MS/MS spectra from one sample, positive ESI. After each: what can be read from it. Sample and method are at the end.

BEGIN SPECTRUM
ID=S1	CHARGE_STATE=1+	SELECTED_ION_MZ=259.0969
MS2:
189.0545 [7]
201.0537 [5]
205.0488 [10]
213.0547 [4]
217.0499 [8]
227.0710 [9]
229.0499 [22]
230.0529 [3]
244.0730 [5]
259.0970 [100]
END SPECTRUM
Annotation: Ion formula C15H15O4+; adduct and structure open. Likely class: Coumarins and derivatives. Retention 609 s.
Assigned peaks: m/z 259.0970 C15H15O4+ (precursor); m/z 244.0730 C14H12O4+•; m/z 229.0499 C13H9O4+ loss of C2H6; m/z 227.0710 C14H11O3+ loss of CH4O; m/z 217.0499 C12H9O4+ loss of C3H6; m/z 213.0547 C13H9O3+ loss of C2H6O; m/z 205.0488 C11H9O4+ loss of C4H6; m/z 201.0537 C12H9O3+ loss of C3H6O; m/z 189.0545 C11H9O3+ loss of C4H6O

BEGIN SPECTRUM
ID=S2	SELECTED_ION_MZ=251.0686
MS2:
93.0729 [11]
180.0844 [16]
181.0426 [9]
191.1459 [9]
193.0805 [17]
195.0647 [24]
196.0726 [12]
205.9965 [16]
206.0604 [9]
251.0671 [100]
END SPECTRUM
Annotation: Unknown. Retention 612 s.

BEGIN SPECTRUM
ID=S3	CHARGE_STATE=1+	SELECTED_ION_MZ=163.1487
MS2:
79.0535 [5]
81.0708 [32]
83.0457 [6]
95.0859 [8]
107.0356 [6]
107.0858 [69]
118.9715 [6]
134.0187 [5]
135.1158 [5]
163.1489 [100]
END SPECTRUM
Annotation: Ion formula C12H19+; adduct and structure open. Retention 612 s.
Assigned peaks: m/z 163.1489 C12H19+ (precursor); m/z 107.0858 C8H11+ loss of C4H8; m/z 95.0859 C7H11+ loss of C5H8; m/z 81.0708 C6H9+ loss of C6H10; m/z 79.0535 C6H7+ loss of C6H12

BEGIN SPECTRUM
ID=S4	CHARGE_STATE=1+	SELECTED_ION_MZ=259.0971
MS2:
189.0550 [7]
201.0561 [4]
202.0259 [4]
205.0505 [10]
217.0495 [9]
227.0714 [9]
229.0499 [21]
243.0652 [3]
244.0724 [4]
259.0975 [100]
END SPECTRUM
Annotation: Ion formula C15H15O4+; adduct and structure open. Retention 613 s.
Assigned peaks: m/z 259.0975 C15H15O4+ (precursor); m/z 244.0724 C14H12O4+•; m/z 243.0652 C14H11O4+ loss of CH4; m/z 229.0499 C13H9O4+ loss of C2H6; m/z 227.0714 C14H11O3+ loss of CH4O; m/z 217.0495 C12H9O4+ loss of C3H6; m/z 205.0505 C11H9O4+ loss of C4H6; m/z 202.0259 C11H6O4+•; m/z 189.0550 C11H9O3+ loss of C4H6O

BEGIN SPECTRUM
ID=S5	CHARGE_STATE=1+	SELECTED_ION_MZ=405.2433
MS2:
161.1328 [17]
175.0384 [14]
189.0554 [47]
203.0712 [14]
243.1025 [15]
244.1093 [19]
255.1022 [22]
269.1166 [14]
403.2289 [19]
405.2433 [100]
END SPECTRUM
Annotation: The ion is best explained as C27H33O3+. Retention 613 s.
Assigned peaks: m/z 405.2433 C27H33O3+ (precursor); m/z 269.1166 C17H17O3+ loss of C10H16; m/z 255.1022 C16H15O3+ loss of C11H18; m/z 244.1093 C15H16O3+•; m/z 243.1025 C15H15O3+ loss of C12H18; m/z 203.0712 C12H11O3+; m/z 189.0554 C11H9O3+; m/z 175.0384 C10H7O3+; m/z 161.1328 C12H17+

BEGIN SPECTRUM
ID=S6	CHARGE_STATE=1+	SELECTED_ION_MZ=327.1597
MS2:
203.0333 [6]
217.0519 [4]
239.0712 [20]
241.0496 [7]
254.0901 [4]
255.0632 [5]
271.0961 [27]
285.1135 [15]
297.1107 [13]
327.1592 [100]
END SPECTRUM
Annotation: C20H23O4+; most likely C20H22O4 as [M+H]+. No structure assigned. Retention 613 s.
Assigned peaks: m/z 327.1592 C20H23O4+ (precursor); m/z 297.1107 C18H17O4+ loss of C2H6; m/z 285.1135 C17H17O4+ loss of C3H6; m/z 271.0961 C16H15O4+ loss of C4H8; m/z 241.0496 C14H9O4+ loss of C6H14; m/z 239.0712 C15H11O3+ loss of C5H12O; m/z 203.0333 C11H7O4+ loss of C9H16
Possible structures for C20H22O4 [M+H]+ (probability): Dentatin, C=CC(C)(C)c1c2c(c(OC)c3ccc(=O)oc13)C=CC(C)(C)O2 29%; C=CC(C)(C)c1c(OC)c2c(c3ccc(=O)oc13)OC(C)(C)C=C2 17%; other 54%

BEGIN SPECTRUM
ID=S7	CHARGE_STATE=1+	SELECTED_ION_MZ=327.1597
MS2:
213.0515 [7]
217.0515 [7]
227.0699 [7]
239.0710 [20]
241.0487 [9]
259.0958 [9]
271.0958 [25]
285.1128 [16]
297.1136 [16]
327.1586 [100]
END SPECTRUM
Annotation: C20H23O4+; most likely C20H22O4 as [M+H]+. No structure assigned. Retention 614 s.
Assigned peaks: m/z 297.1136 C18H17O4+ loss of C2H6; m/z 285.1128 C17H17O4+ loss of C3H6; m/z 271.0958 C16H15O4+ loss of C4H8; m/z 259.0958 C15H15O4+ loss of C5H8; m/z 241.0487 C14H9O4+ loss of C6H14; m/z 239.0710 C15H11O3+ loss of C5H12O; m/z 227.0699 C14H11O3+ loss of C6H12O
Possible structures for C20H22O4 [M+H]+ (probability): Dentatin, C=CC(C)(C)c1c2c(c(OC)c3ccc(=O)oc13)C=CC(C)(C)O2 29%; C=CC(C)(C)c1c(OC)c2c(c3ccc(=O)oc13)OC(C)(C)C=C2 17%; other 54%

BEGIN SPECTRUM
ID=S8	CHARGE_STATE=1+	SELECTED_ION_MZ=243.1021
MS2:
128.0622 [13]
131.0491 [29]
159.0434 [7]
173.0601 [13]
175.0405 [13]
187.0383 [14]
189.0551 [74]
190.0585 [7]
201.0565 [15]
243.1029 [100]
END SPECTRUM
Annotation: Ion formula C15H15O3+; adduct and structure open. Retention 615 s.
Assigned peaks: m/z 243.1029 C15H15O3+ (precursor); m/z 189.0551 C11H9O3+ loss of C4H6; m/z 187.0383 C11H7O3+ loss of C4H8; m/z 173.0601 C11H9O2+ loss of C4H6O; m/z 159.0434 C10H7O2+ loss of C5H8O; m/z 131.0491 C9H7O+ loss of C6H8O2; m/z 128.0622 C10H8+•

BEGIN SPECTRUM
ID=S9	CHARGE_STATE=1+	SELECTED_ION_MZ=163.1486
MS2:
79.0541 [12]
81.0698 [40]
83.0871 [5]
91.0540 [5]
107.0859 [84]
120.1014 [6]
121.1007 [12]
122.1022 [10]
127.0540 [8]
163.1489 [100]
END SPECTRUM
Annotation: Ion formula C12H19+; adduct and structure open. Retention 620 s.
Assigned peaks: m/z 163.1489 C12H19+ (precursor); m/z 121.1007 C9H13+ loss of C3H6; m/z 107.0859 C8H11+ loss of C4H8; m/z 91.0540 C7H7+ loss of C5H12; m/z 81.0698 C6H9+ loss of C6H10; m/z 79.0541 C6H7+ loss of C6H12

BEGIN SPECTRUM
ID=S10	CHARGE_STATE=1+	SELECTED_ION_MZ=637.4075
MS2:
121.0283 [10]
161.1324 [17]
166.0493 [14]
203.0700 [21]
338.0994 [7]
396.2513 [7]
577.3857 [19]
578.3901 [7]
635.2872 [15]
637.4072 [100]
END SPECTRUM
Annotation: C37H58NaO7+; most likely C37H58O7 as [M+Na]+. No structure assigned. Retention 620 s.
Assigned peaks: m/z 637.4072 C37H58NaO7+ (precursor); m/z 577.3857 C35H54NaO5+ loss of C2H4O2; m/z 396.2513 C22H36O6+•; m/z 203.0700 C12H11O3+; m/z 161.1324 C12H17+; m/z 121.0283 C7H5O2+

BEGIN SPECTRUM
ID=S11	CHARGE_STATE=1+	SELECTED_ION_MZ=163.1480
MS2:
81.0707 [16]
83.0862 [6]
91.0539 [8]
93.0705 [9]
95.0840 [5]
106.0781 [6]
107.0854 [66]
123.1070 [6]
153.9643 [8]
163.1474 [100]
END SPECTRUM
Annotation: Ion formula C12H19+; adduct and structure open. Retention 628 s.
Assigned peaks: m/z 163.1474 C12H19+ (precursor); m/z 107.0854 C8H11+ loss of C4H8; m/z 93.0705 C7H9+ loss of C5H10; m/z 91.0539 C7H7+ loss of C5H12; m/z 83.0862 C6H11+ loss of C6H8; m/z 81.0707 C6H9+ loss of C6H10

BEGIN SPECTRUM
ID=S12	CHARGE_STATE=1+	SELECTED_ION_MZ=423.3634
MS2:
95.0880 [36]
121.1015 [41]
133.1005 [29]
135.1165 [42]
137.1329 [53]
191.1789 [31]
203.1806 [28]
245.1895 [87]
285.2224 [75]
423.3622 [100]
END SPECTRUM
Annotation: Ion formula C30H47O+; adduct and structure open. Retention 631 s.
Assigned peaks: m/z 423.3622 C30H47O+ (precursor); m/z 285.2224 C20H29O+ loss of C10H18; m/z 245.1895 C17H25O+ loss of C13H22; m/z 191.1789 C14H23+; m/z 137.1329 C10H17+; m/z 135.1165 C10H15+; m/z 133.1005 C10H13+; m/z 121.1015 C9H13+

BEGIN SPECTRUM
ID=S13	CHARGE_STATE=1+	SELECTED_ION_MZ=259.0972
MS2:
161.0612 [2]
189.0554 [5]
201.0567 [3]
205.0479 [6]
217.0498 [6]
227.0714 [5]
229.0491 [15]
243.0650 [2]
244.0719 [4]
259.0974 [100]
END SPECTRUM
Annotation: C15H15O4+; most likely C15H14O4 as [M+H]+. No structure assigned. Retention 643 s.
Assigned peaks: m/z 259.0974 C15H15O4+ (precursor); m/z 244.0719 C14H12O4+•; m/z 243.0650 C14H11O4+ loss of CH4; m/z 229.0491 C13H9O4+ loss of C2H6; m/z 227.0714 C14H11O3+ loss of CH4O; m/z 217.0498 C12H9O4+ loss of C3H6; m/z 189.0554 C11H9O3+ loss of C4H6O
Possible structures for C15H14O4 [M+H]+ (probability): Xanthoxyletin, COc1c2c(cc3oc(=O)ccc13)OC(C)(C)C=C2 24%; 5-Methoxyseselin, COc1cc2c(c3oc(=O)ccc13)C=CC(C)(C)O2 7%; other 69%

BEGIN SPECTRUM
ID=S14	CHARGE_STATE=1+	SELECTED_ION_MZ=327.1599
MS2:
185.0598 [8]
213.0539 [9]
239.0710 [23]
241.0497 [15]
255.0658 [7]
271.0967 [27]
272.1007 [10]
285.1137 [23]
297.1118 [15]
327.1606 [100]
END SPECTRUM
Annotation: C20H23O4+; most likely C20H22O4 as [M+H]+. No structure assigned. Retention 643 s.
Assigned peaks: m/z 327.1606 C20H23O4+ (precursor); m/z 297.1118 C18H17O4+ loss of C2H6; m/z 285.1137 C17H17O4+ loss of C3H6; m/z 271.0967 C16H15O4+ loss of C4H8; m/z 255.0658 C15H11O4+ loss of C5H12; m/z 241.0497 C14H9O4+ loss of C6H14; m/z 239.0710 C15H11O3+ loss of C5H12O; m/z 213.0539 C13H9O3+ loss of C7H14O; m/z 185.0598 C12H9O2+ loss of C8H14O2
Possible structures for C20H22O4 [M+H]+ (probability): Dentatin, C=CC(C)(C)c1c2c(c(OC)c3ccc(=O)oc13)C=CC(C)(C)O2 29%; C=CC(C)(C)c1c(OC)c2c(c3ccc(=O)oc13)OC(C)(C)C=C2 17%; other 54%

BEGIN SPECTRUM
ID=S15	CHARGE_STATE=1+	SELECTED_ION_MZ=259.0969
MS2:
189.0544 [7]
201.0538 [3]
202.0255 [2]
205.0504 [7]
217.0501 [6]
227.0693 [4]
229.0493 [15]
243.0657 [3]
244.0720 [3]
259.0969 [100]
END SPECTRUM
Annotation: Ion formula C15H15O4+; adduct and structure open. Retention 644 s.
Assigned peaks: m/z 259.0969 C15H15O4+ (precursor); m/z 244.0720 C14H12O4+•; m/z 243.0657 C14H11O4+ loss of CH4; m/z 229.0493 C13H9O4+ loss of C2H6; m/z 227.0693 C14H11O3+ loss of CH4O; m/z 217.0501 C12H9O4+ loss of C3H6; m/z 205.0504 C11H9O4+ loss of C4H6; m/z 202.0255 C11H6O4+•; m/z 201.0538 C12H9O3+ loss of C3H6O; m/z 189.0544 C11H9O3+ loss of C4H6O

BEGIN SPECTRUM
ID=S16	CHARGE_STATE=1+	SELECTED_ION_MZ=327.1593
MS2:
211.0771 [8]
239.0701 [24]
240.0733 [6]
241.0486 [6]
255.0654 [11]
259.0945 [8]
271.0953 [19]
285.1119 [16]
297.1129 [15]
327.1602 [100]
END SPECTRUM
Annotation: C20H23O4+; most likely C20H22O4 as [M+H]+. No structure assigned. Retention 644 s.
Assigned peaks: m/z 327.1602 C20H23O4+ (precursor); m/z 297.1129 C18H17O4+ loss of C2H6; m/z 285.1119 C17H17O4+ loss of C3H6; m/z 271.0953 C16H15O4+ loss of C4H8; m/z 255.0654 C15H11O4+ loss of C5H12; m/z 241.0486 C14H9O4+ loss of C6H14; m/z 239.0701 C15H11O3+ loss of C5H12O
Possible structures for C20H22O4 [M+H]+ (probability): Dentatin, C=CC(C)(C)c1c2c(c(OC)c3ccc(=O)oc13)C=CC(C)(C)O2 29%; C=CC(C)(C)c1c(OC)c2c(c3ccc(=O)oc13)OC(C)(C)C=C2 17%; other 54%

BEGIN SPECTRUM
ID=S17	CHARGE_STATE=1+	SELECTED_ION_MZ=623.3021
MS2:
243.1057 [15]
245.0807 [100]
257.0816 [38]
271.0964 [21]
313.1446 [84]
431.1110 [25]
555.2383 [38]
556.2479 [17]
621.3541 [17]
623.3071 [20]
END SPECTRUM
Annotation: C39H43O7+; most likely C39H42O7 as [M+H]+. No structure assigned. Retention 650 s.
Assigned peaks: m/z 623.3071 C39H43O7+ (precursor); m/z 556.2479 C34H36O7+•; m/z 555.2383 C34H35O7+ loss of C5H8; m/z 431.1110 C25H19O7+ loss of C14H24; m/z 313.1446 C19H21O4+; m/z 271.0964 C16H15O4+; m/z 257.0816 C15H13O4+; m/z 245.0807 C14H13O4+

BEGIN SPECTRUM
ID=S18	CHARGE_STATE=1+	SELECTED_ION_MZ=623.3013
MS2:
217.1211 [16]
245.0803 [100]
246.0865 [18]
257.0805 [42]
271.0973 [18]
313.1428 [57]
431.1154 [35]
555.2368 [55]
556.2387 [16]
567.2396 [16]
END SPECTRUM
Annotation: C39H43O7+; most likely C39H42O7 as [M+H]+. No structure assigned. Retention 652 s.
Assigned peaks: m/z 567.2396 C35H35O7+ loss of C4H8; m/z 555.2368 C34H35O7+ loss of C5H8; m/z 313.1428 C19H21O4+; m/z 271.0973 C16H15O4+; m/z 257.0805 C15H13O4+; m/z 245.0803 C14H13O4+

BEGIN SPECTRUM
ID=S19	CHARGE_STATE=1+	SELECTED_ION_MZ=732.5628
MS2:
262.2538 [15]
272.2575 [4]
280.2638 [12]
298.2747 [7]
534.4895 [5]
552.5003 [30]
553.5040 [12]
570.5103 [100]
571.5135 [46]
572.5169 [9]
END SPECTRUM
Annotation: C40H78NO10+; most likely C40H77NO10 as [M+H]+. No structure assigned. Retention 661 s.
Assigned peaks: m/z 570.5103 C34H68NO5+ loss of C6H10O5; m/z 552.5003 C34H66NO4+ loss of C6H12O6; m/z 534.4895 C34H64NO3+ loss of C6H14O7; m/z 298.2747 C18H36NO2+; m/z 280.2638 C18H34NO+; m/z 262.2538 C18H32N+

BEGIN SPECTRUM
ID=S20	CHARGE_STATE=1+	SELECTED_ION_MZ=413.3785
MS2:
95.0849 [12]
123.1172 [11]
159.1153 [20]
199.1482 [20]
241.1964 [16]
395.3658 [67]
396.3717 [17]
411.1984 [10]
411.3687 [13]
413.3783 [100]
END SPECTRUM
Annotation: Ion formula C29H49O+; adduct and structure open. Retention 672 s.
Assigned peaks: m/z 413.3783 C29H49O+ (precursor); m/z 395.3658 C29H47+ loss of H2O; m/z 241.1964 C18H25+ loss of C11H24O; m/z 199.1482 C15H19+; m/z 123.1172 C9H15+; m/z 95.0849 C7H11+
Possible structures for C29H48O [M+H]+ (probability): 24-Methylenelophenol, C=C(CCC(C)C1CCC2C3=CCC4C(C)C(O)CCC4(C)C3CCC21C)C(C)C 13%; C=C(C)C(C)CCC(C)C1CCC2C3=C(CCC21C)C1(C)CCC(O)C(C)C1CC3 4%; other 83%

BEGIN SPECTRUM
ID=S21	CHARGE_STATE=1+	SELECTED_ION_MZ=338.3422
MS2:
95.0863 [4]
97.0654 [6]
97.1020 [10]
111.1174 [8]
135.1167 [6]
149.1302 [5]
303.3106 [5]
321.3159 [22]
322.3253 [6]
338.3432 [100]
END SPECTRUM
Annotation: C22H44NO+; most likely C22H43NO as [M+H]+. No structure assigned. Retention 674 s.
Assigned peaks: m/z 338.3432 C22H44NO+ (precursor); m/z 321.3159 C22H41O+ loss of NH3; m/z 135.1167 C10H15+; m/z 111.1174 C8H15+; m/z 97.1020 C7H13+; m/z 97.0654 C6H9O+; m/z 95.0863 C7H11+

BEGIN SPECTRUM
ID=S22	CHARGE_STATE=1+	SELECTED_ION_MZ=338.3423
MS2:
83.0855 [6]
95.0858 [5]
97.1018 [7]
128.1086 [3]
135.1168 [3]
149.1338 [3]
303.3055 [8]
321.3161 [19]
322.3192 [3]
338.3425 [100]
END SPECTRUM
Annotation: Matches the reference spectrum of FA 22:1 amide: C22H43NO, ion [M+H]+. The chain is known only by its carbons and double bonds. Retention 675 s.
Assigned peaks: m/z 338.3425 C22H44NO+ (precursor); m/z 321.3161 C22H41O+ loss of NH3; m/z 303.3055 C22H39+ loss of H2O + NH3; m/z 135.1168 C10H15+; m/z 97.1018 C7H13+; m/z 95.0858 C7H11+; m/z 83.0855 C6H11+

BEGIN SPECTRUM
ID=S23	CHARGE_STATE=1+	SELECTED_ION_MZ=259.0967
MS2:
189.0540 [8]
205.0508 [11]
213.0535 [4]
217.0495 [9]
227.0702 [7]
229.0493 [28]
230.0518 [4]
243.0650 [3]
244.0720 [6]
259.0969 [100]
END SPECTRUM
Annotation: Ion formula C15H15O4+; adduct and structure open. Retention 677 s.
Assigned peaks: m/z 259.0969 C15H15O4+ (precursor); m/z 244.0720 C14H12O4+•; m/z 243.0650 C14H11O4+ loss of CH4; m/z 229.0493 C13H9O4+ loss of C2H6; m/z 227.0702 C14H11O3+ loss of CH4O; m/z 217.0495 C12H9O4+ loss of C3H6; m/z 213.0535 C13H9O3+ loss of C2H6O; m/z 189.0540 C11H9O3+ loss of C4H6O

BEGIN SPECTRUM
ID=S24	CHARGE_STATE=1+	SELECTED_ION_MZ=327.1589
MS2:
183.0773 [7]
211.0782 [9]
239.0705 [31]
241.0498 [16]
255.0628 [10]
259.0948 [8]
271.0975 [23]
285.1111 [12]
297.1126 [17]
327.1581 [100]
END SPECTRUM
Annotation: C20H23O4+; most likely C20H22O4 as [M+H]+. No structure assigned. Retention 678 s.
Assigned peaks: m/z 327.1581 C20H23O4+ (precursor); m/z 297.1126 C18H17O4+ loss of C2H6; m/z 285.1111 C17H17O4+ loss of C3H6; m/z 271.0975 C16H15O4+ loss of C4H8; m/z 241.0498 C14H9O4+ loss of C6H14; m/z 239.0705 C15H11O3+ loss of C5H12O
Possible structures for C20H22O4 [M+H]+ (probability): Dentatin, C=CC(C)(C)c1c2c(c(OC)c3ccc(=O)oc13)C=CC(C)(C)O2 29%; C=CC(C)(C)c1c(OC)c2c(c3ccc(=O)oc13)OC(C)(C)C=C2 17%; other 54%

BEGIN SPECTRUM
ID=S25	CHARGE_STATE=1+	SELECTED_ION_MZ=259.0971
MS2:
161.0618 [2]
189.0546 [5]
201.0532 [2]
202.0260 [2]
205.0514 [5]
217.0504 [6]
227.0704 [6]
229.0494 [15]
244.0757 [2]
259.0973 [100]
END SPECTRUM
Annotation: C15H15O4+; most likely C15H14O4 as [M+H]+. No structure assigned. Likely class: Coumarins and derivatives. Retention 680 s.
Assigned peaks: m/z 259.0973 C15H15O4+ (precursor); m/z 229.0494 C13H9O4+ loss of C2H6; m/z 227.0704 C14H11O3+ loss of CH4O; m/z 217.0504 C12H9O4+ loss of C3H6; m/z 202.0260 C11H6O4+•; m/z 189.0546 C11H9O3+ loss of C4H6O
Possible structures for C15H14O4 [M+H]+ (probability): Xanthoxyletin, COc1c2c(cc3oc(=O)ccc13)OC(C)(C)C=C2 24%; 5-Methoxyseselin, COc1cc2c(c3oc(=O)ccc13)C=CC(C)(C)O2 7%; other 69%

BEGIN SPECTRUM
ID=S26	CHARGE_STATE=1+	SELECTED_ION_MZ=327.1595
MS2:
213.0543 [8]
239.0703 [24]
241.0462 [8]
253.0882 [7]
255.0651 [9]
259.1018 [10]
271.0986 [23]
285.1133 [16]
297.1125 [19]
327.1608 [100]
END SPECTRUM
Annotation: C20H23O4+; most likely C20H22O4 as [M+H]+. No structure assigned. Retention 680 s.
Assigned peaks: m/z 327.1608 C20H23O4+ (precursor); m/z 297.1125 C18H17O4+ loss of C2H6; m/z 285.1133 C17H17O4+ loss of C3H6; m/z 255.0651 C15H11O4+ loss of C5H12; m/z 239.0703 C15H11O3+ loss of C5H12O; m/z 213.0543 C13H9O3+ loss of C7H14O
Possible structures for C20H22O4 [M+H]+ (probability): Dentatin, C=CC(C)(C)c1c2c(c(OC)c3ccc(=O)oc13)C=CC(C)(C)O2 29%; C=CC(C)(C)c1c(OC)c2c(c3ccc(=O)oc13)OC(C)(C)C=C2 17%; other 54%

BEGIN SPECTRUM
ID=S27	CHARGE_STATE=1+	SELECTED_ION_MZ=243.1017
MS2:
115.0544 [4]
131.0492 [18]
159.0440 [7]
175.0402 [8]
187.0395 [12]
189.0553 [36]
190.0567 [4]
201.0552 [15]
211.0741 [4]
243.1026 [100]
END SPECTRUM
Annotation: Ion formula C15H15O3+; adduct and structure open. Retention 682 s.
Assigned peaks: m/z 243.1026 C15H15O3+ (precursor); m/z 201.0552 C12H9O3+ loss of C3H6; m/z 189.0553 C11H9O3+ loss of C4H6; m/z 187.0395 C11H7O3+ loss of C4H8; m/z 159.0440 C10H7O2+ loss of C5H8O; m/z 131.0492 C9H7O+ loss of C6H8O2; m/z 115.0544 C9H7+ loss of C6H8O3

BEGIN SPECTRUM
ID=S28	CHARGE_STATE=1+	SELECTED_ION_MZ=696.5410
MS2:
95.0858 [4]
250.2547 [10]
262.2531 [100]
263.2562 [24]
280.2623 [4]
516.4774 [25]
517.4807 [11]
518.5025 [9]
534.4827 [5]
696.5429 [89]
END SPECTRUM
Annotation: Ion formula C40H74NO8+; adduct and structure open. Retention 689 s.
Assigned peaks: m/z 696.5429 C40H74NO8+ (precursor); m/z 516.4774 C34H62NO2+ loss of C6H12O6; m/z 280.2623 C18H34NO+; m/z 262.2531 C18H32N+; m/z 95.0858 C7H11+

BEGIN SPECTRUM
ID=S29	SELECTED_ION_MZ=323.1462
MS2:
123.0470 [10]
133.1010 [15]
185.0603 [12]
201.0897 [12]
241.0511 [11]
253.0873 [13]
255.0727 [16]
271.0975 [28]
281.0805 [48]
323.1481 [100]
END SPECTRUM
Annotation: No confident match or formula. Retention 702 s.

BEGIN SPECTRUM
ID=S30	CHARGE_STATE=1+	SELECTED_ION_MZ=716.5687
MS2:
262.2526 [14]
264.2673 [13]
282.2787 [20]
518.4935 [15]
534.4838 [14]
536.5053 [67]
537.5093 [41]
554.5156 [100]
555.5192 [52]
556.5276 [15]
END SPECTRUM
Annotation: Lipid HexCer 34:0;O4 (C40H79NO10, [M+H-H2O]+); chains and positions are not fixed. Retention 703 s.
Assigned peaks: m/z 556.5276 C34H70NO4+ loss of C6H8O5; m/z 554.5156 C34H68NO4+ loss of C6H10O5; m/z 536.5053 C34H66NO3+ loss of C6H12O6; m/z 518.4935 C34H64NO2+ loss of C6H14O7; m/z 282.2787 C18H36NO+; m/z 264.2673 C18H34N+; m/z 262.2526 C18H32N+

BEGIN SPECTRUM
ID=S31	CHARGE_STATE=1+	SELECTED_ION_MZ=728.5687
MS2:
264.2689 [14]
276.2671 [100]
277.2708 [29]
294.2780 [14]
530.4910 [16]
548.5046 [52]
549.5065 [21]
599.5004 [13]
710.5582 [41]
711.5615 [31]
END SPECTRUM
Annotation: Lipid HexCer 35:2;O3 (C41H77NO9, [M+H]+); chains and positions are not fixed. Retention 703 s.
Assigned peaks: m/z 711.5615 C41H77NO8+•; m/z 710.5582 C41H76NO8+ loss of H2O; m/z 599.5004 C39H67O4+ loss of C2H11NO5; m/z 548.5046 C35H66NO3+ loss of C6H12O6; m/z 294.2780 C19H36NO+; m/z 276.2671 C19H34N+; m/z 264.2689 C18H34N+

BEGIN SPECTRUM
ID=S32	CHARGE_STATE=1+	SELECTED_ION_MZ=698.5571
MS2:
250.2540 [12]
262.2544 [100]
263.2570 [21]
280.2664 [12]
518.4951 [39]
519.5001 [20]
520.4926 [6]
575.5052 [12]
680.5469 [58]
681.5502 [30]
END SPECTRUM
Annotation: C40H76NO8+; most likely C40H75NO8 as [M+H]+. No structure assigned. Retention 705 s.
Assigned peaks: m/z 681.5502 C40H75NO7+•; m/z 680.5469 C40H74NO7+ loss of H2O; m/z 575.5052 C37H67O4+ loss of C3H9NO4; m/z 518.4951 C34H64NO2+ loss of C6H12O6; m/z 262.2544 C18H32N+; m/z 250.2540 C17H32N+

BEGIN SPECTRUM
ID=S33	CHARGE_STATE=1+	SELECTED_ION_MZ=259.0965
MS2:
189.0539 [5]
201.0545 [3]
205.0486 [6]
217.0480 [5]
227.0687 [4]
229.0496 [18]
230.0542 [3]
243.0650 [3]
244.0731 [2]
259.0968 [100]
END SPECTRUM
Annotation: Ion formula C15H15O4+; adduct and structure open. Retention 709 s.
Assigned peaks: m/z 259.0968 C15H15O4+ (precursor); m/z 244.0731 C14H12O4+•; m/z 243.0650 C14H11O4+ loss of CH4; m/z 229.0496 C13H9O4+ loss of C2H6; m/z 205.0486 C11H9O4+ loss of C4H6; m/z 201.0545 C12H9O3+ loss of C3H6O; m/z 189.0539 C11H9O3+ loss of C4H6O

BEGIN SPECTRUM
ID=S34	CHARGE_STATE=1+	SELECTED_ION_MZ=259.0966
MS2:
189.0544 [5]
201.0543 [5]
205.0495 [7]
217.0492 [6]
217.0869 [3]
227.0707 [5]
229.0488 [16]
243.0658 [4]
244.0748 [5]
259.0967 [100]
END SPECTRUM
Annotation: Ion formula C15H15O4+; adduct and structure open. Likely class: Coumarins and derivatives. Retention 710 s.
Assigned peaks: m/z 259.0967 C15H15O4+ (precursor); m/z 243.0658 C14H11O4+ loss of CH4; m/z 229.0488 C13H9O4+ loss of C2H6; m/z 227.0707 C14H11O3+ loss of CH4O; m/z 217.0869 C13H13O3+ loss of C2H2O; m/z 217.0492 C12H9O4+ loss of C3H6; m/z 205.0495 C11H9O4+ loss of C4H6; m/z 201.0543 C12H9O3+ loss of C3H6O; m/z 189.0544 C11H9O3+ loss of C4H6O

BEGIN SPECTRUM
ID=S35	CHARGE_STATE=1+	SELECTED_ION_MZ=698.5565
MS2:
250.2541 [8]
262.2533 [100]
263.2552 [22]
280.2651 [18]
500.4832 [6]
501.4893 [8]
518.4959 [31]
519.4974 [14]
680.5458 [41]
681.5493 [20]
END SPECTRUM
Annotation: C40H76NO8+; most likely C40H75NO8 as [M+H]+. No structure assigned. Likely class: Sphingolipids. Retention 711 s.
Assigned peaks: m/z 680.5458 C40H74NO7+ loss of H2O; m/z 518.4959 C34H64NO2+ loss of C6H12O6; m/z 501.4893 C31H65O4+ loss of C9H11NO4; m/z 500.4832 C34H62NO+ loss of C6H14O7; m/z 262.2533 C18H32N+; m/z 250.2541 C17H32N+

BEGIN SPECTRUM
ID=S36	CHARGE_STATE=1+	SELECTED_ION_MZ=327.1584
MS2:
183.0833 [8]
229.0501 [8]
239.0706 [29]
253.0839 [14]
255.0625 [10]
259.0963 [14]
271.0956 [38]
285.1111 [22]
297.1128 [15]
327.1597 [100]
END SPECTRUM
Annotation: C20H23O4+; most likely C20H22O4 as [M+H]+. No structure assigned. Retention 711 s.
Assigned peaks: m/z 327.1597 C20H23O4+ (precursor); m/z 297.1128 C18H17O4+ loss of C2H6; m/z 285.1111 C17H17O4+ loss of C3H6; m/z 271.0956 C16H15O4+ loss of C4H8; m/z 259.0963 C15H15O4+ loss of C5H8; m/z 239.0706 C15H11O3+ loss of C5H12O; m/z 229.0501 C13H9O4+ loss of C7H14
Possible structures for C20H22O4 [M+H]+ (probability): Dentatin, C=CC(C)(C)c1c2c(c(OC)c3ccc(=O)oc13)C=CC(C)(C)O2 29%; C=CC(C)(C)c1c(OC)c2c(c3ccc(=O)oc13)OC(C)(C)C=C2 17%; other 54%

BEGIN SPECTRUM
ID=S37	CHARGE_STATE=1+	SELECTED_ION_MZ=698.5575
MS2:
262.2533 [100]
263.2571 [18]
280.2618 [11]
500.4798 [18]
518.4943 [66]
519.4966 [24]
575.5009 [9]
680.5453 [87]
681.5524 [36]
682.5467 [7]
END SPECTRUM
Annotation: C40H76NO8+; most likely C40H75NO8 as [M+H]+. No structure assigned. Retention 712 s.
Assigned peaks: m/z 681.5524 C40H75NO7+•; m/z 680.5453 C40H74NO7+ loss of H2O; m/z 575.5009 C37H67O4+ loss of C3H9NO4; m/z 518.4943 C34H64NO2+ loss of C6H12O6; m/z 262.2533 C18H32N+

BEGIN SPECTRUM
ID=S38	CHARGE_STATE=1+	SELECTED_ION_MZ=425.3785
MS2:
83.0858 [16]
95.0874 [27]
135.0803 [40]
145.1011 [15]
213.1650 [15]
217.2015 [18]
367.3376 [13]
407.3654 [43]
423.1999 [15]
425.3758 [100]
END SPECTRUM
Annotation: Ion formula C30H49O+; adduct and structure open. Retention 715 s.
Assigned peaks: m/z 425.3758 C30H49O+ (precursor); m/z 407.3654 C30H47+ loss of H2O; m/z 367.3376 C27H43+ loss of C3H6O; m/z 213.1650 C16H21+; m/z 145.1011 C11H13+; m/z 135.0803 C9H11O+; m/z 83.0858 C6H11+

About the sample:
Species: Citrus sinensis
Acquired on: maXis 4G
Study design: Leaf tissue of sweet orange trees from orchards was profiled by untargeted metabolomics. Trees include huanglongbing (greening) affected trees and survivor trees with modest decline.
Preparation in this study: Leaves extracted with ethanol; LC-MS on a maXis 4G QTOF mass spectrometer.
Material: leaf
Method: maXis 4G LC-MS
Extract: ethanol
Dataset: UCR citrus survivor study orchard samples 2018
